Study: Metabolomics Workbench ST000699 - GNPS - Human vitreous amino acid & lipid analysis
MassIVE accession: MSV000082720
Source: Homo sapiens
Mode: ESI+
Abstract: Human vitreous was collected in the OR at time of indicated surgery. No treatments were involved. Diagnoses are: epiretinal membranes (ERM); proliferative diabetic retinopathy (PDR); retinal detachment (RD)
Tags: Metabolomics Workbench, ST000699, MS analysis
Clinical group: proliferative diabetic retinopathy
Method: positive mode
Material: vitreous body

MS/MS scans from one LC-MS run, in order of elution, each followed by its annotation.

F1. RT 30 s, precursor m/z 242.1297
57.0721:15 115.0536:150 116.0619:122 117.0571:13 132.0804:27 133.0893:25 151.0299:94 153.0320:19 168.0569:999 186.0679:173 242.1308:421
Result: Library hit: threo-Dihydrobupropion; C13H20ClNO; [M+H]+; CC(NC(C)(C)C)C(O)c1cccc(Cl)c1.

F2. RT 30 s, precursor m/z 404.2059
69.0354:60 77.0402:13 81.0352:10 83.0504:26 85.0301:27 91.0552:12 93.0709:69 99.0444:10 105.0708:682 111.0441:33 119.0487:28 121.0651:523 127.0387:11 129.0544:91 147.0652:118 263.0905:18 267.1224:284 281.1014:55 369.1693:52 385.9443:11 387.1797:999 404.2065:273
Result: Ion C22H30NO6+, likely [M+NH4]+ of C22H26O6; structure open.
Structure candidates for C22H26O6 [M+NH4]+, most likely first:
  Cc1ccc(C2OC3COC(c4ccc(C)cc4)OC3C(C(O)CO)O2)cc1, p=47%
  Cc1cccc(C2OC3COC(c4cccc(C)c4)OC3C(C(O)CO)O2)c1, p=6%
  Cc1ccccc1C1OC2COC(c3ccccc3C)OC2C(C(O)CO)O1, p=5%
  Cc1ccc(C2OCC(C3OC(c4ccc(C)cc4)OC3C(O)CO)O2)cc1, p=4%
  something else, p=38%

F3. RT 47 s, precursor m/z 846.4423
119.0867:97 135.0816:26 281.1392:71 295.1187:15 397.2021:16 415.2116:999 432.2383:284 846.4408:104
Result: No annotation.

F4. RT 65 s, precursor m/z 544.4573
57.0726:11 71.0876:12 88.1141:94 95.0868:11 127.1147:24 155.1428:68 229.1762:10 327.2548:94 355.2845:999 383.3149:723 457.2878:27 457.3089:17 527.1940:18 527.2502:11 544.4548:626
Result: The ion is C31H62NO6+.

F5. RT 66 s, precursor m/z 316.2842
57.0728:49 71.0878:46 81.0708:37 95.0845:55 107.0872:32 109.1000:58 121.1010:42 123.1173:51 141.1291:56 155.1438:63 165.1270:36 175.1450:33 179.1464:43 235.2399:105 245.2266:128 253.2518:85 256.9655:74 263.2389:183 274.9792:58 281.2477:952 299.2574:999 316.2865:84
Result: Ion C18H38NO3+, likely [M+NH4]+ of C18H34O3; structure open.
Structure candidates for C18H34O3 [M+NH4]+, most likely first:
  10-Oxooctadecanoic acid, CCCCCCCCC(=O)CCCCCCCCC(=O)O, p=19%
  FA 18:1+1O, CCCCCCCCC1OC1CCCCCCCC(=O)O, p=13%
  9-Oxooctadecanoic acid, CCCCCCCCCC(=O)CCCCCCCC(=O)O, p=10%
  8-oxo-octadecanoic acid, CCCCCCCCCCC(=O)CCCCCCC(=O)O, p=3%
  12-Oxooctadecanoic acid, CCCCCCC(=O)CCCCCCCCCCC(=O)O, p=3%
  something else, p=52%

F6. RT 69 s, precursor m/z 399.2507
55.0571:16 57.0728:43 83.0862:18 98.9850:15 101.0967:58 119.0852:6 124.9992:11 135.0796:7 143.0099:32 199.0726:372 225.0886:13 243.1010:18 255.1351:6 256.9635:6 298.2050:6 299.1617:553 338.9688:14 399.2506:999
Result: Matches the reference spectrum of Tri(butoxyethyl)phosphate. Formula C18H39O7P, ion [M+H]+, structure CCCCOCCOP(=O)(OCCOCCCC)OCCOCCCC.

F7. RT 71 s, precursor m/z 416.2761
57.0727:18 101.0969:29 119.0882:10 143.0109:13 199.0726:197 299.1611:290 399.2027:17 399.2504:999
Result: The ion is C18H43NO7P+. This ion alone may not settle the call.

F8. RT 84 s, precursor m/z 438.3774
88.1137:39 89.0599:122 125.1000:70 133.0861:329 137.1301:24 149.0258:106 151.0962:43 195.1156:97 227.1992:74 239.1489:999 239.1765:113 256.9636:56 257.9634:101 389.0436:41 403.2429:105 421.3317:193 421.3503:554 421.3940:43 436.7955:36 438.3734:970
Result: Ion C23H52NO6+, likely [M+NH4]+ of C23H48O6; structure open.
Structure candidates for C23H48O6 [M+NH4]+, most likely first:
  2-[2-[2-[2-(2-tridecoxyethoxy)ethoxy]ethoxy]ethoxy]ethanol, CCCCCCCCCCCCCOCCOCCOCCOCCOCCO, p=20%
  CCCCCCCCCCCC(C)OCCOCCOCCOCCOCCO (in silico), p=8%
  CC(C)CC(C)CCCC(C)CCOCCOCCOCCOCCOCCO, p=3%
  something else, p=69%

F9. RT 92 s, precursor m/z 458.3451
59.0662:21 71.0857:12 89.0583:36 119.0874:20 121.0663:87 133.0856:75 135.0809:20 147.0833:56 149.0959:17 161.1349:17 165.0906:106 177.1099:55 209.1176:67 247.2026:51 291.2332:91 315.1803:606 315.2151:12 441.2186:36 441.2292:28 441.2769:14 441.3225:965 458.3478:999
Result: Ion C25H48NO6+, likely [M+NH4]+ of C25H44O6; structure open.
Structure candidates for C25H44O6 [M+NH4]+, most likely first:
  CCCCCCC(C)(C)c1ccc(OCCOCCOCCOCCOCCO)cc1, p=50%
  CCCCCCCCCc1ccc(OCCOCCOCCOCCOCCO)cc1, p=6%
  CCC(C)CCC(CC)c1ccc(OCCOCCOCCOCCOCCO)cc1, p=4%
  CCCCCC(C)(CC)c1ccc(OCCOCCOCCOCCOCCO)cc1, p=4%
  something else, p=36%

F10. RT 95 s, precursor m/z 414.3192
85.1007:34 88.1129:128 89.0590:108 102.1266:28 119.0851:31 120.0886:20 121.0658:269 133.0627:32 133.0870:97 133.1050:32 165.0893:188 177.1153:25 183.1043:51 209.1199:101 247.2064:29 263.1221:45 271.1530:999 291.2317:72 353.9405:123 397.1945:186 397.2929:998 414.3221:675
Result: Ion C23H44NO5+, likely [M+NH4]+ of C23H40O5; structure open.
Structure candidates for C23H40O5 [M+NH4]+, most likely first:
  CCCCCCC(C)(C)c1ccc(OCCOCCOCCOCCO)cc1, p=30%
  something else, p=70%

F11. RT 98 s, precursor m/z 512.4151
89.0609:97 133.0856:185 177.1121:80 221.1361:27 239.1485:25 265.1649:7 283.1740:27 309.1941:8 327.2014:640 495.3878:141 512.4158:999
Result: Ion C26H58NO8+, likely [M+NH4]+ of C26H54O8; structure open.
Structure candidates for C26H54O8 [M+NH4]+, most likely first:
  Dodecylheptaglycol, CCCCCCCCCCCCOCCOCCOCCOCCOCCOCCOCCO, p=18%
  CCCCCCCCCCC(C)OCCOCCOCCOCCOCCOCCOCCO (in silico), p=7%
  CCCCCCCC(CCCC)OCCOCCOCCOCCOCCOCCOCCO, p=6%
  something else, p=69%

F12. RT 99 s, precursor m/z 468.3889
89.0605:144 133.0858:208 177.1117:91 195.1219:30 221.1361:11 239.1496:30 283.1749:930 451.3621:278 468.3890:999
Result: Ion C24H54NO7+, likely [M+NH4]+ of C24H50O7; structure open.
Structure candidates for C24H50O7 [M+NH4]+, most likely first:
  Hexaethylene glycol monododecyl ether, CCCCCCCCCCCCOCCOCCOCCOCCOCCOCCO, p=45%
  CCCCCCCCCCC(C)OCCOCCOCCOCCOCCOCCO (in silico), p=4%
  CCCCCCCC(CCCC)OCCOCCOCCOCCOCCOCCO, p=3%
  something else, p=48%

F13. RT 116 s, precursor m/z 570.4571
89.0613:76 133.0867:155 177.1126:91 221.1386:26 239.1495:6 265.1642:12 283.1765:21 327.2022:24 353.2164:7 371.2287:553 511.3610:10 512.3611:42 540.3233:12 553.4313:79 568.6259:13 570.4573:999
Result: Ion C29H64NO9+, likely [M+NH4]+ of C29H60O9; structure open.
Structure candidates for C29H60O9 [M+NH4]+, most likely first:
  CCCCCCCCCCCC(C)OCCOCCOCCOCCOCCOCCOCCOCCO, p=23%
  CCCCCCCCCCCCCOCCOCCOCCOCCOCCOCCOCCOCCO, p=6%
  CCCCCCC(CCCCCC)OCCOCCOCCOCCOCCOCCOCCOCCO (in silico), p=3%
  something else, p=68%

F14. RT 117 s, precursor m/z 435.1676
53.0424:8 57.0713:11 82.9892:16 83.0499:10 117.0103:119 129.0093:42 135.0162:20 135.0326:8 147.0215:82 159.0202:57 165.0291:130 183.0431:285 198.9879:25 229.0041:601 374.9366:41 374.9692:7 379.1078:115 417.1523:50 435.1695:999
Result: Ion C19H33O7P2+, likely [M+H]+ of C19H32O7P2; structure open. Likely class: Benzene and substituted derivatives.
Structure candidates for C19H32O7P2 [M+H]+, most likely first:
  CC(C)(C)c1ccc(OP2OCC(CO)(COP(O)O)CO2)c(C(C)(C)C)c1 (in silico), p=20%
  something else, p=80%

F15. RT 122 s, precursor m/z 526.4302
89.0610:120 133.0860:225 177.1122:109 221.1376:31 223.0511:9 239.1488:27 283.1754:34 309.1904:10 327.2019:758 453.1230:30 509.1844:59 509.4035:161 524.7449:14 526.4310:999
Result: Ion C27H60NO8+, likely [M+NH4]+ of C27H56O8; structure open.

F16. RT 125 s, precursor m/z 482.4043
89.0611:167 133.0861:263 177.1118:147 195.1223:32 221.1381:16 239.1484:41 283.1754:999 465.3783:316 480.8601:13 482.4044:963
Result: Ion C25H56NO7+, likely [M+NH4]+ of C25H52O7; structure open.
Structure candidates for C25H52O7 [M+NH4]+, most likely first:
  CCCCCCCCCCCCCOCCOCCOCCOCCOCCOCCO, p=22%
  CCCCCCCCCCCC(C)OCCOCCOCCOCCOCCOCCO (in silico), p=10%
  something else, p=68%

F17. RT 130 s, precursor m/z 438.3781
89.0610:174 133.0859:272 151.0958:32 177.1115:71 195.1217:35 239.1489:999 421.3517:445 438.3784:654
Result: Ion C23H52NO6+, likely [M+NH4]+ of C23H48O6; structure open.
Structure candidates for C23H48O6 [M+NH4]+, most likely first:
  2-[2-[2-[2-(2-tridecoxyethoxy)ethoxy]ethoxy]ethoxy]ethanol, CCCCCCCCCCCCCOCCOCCOCCOCCOCCO, p=20%
  CCCCCCCCCCCC(C)OCCOCCOCCOCCOCCO (in silico), p=8%
  CC(C)CC(C)CCCC(C)CCOCCOCCOCCOCCOCCO, p=3%
  something else, p=69%

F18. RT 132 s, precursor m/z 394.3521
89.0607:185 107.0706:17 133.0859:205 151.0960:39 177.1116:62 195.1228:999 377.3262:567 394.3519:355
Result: Ion C21H48NO5+, likely [M+NH4]+ of C21H44O5; structure open.
Structure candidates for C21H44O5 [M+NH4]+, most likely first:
  2-[2-[2-(2-tridecoxyethoxy)ethoxy]ethoxy]ethanol, CCCCCCCCCCCCCOCCOCCOCCOCCO, p=26%
  2-[2-[2-[2-(11-methyldodecoxy)ethoxy]ethoxy]ethoxy]ethanol, CC(C)CCCCCCCCCCOCCOCCOCCOCCO, p=3%
  something else, p=71%

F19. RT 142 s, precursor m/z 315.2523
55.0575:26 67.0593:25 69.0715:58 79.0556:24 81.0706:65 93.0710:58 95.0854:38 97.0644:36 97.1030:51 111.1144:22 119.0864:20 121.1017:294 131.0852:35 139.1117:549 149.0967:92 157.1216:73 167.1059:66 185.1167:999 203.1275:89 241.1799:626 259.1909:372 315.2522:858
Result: [M+H]+ of Dibutyl sebacate (C18H34O4); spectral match. C(CCCCCCCC(=O)OCCCC)C(=O)OCCCC

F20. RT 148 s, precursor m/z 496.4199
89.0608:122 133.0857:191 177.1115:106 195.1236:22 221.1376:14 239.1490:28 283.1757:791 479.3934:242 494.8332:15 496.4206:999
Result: Ion C26H58NO7+, likely [M+NH4]+ of C26H54O7; structure open. Likely class: Organooxygen compounds.
Structure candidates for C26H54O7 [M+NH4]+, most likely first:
  3,6,9,12,15,18-Hexaoxadotriacontan-1-ol, CCCCCCCCCCCCCCOCCOCCOCCOCCOCCOCCO, p=30%
  CCCCCCCCCCCCC(C)OCCOCCOCCOCCOCCOCCO (in silico), p=7%
  something else, p=63%

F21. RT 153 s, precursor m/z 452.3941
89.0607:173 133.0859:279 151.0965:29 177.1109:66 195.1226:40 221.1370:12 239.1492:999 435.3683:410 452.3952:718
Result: Ion C24H54NO6+, likely [M+NH4]+ of C24H50O6; structure open.
Structure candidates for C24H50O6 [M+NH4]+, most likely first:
  CCCCCCCCCCCCCCOCCOCCOCCOCCOCCO, p=43%
  CCCCCCCCCCCCC(C)OCCOCCOCCOCCOCCO (in silico), p=5%
  something else, p=52%

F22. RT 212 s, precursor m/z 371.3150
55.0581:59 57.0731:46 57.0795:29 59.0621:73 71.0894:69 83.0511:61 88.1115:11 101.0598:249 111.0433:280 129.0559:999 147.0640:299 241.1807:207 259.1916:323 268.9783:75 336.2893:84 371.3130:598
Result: C22H42O4, seen as [M+H]+. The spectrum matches Di(2-ethylhexyl) adipate, CCCCC(CC)COC(=O)CCCCC(=O)OCC(CC)CCCC (MSI level 2).

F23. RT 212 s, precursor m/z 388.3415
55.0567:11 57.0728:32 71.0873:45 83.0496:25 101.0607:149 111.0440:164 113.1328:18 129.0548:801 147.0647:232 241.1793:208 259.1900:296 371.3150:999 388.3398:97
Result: The ion is C22H46NO4+. Likely class: Fatty Acyls.

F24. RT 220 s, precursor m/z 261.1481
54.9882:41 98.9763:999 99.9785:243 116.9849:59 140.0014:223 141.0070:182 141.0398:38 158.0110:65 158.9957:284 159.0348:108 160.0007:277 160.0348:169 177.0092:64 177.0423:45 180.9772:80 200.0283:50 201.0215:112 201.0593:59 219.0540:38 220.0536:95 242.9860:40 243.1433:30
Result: No annotation.

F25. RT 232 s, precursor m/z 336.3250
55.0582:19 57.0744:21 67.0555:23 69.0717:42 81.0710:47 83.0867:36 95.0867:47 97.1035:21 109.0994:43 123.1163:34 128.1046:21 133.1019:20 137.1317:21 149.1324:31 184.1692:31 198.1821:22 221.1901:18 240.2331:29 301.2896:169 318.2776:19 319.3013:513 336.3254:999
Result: The ion is C22H42NO+.
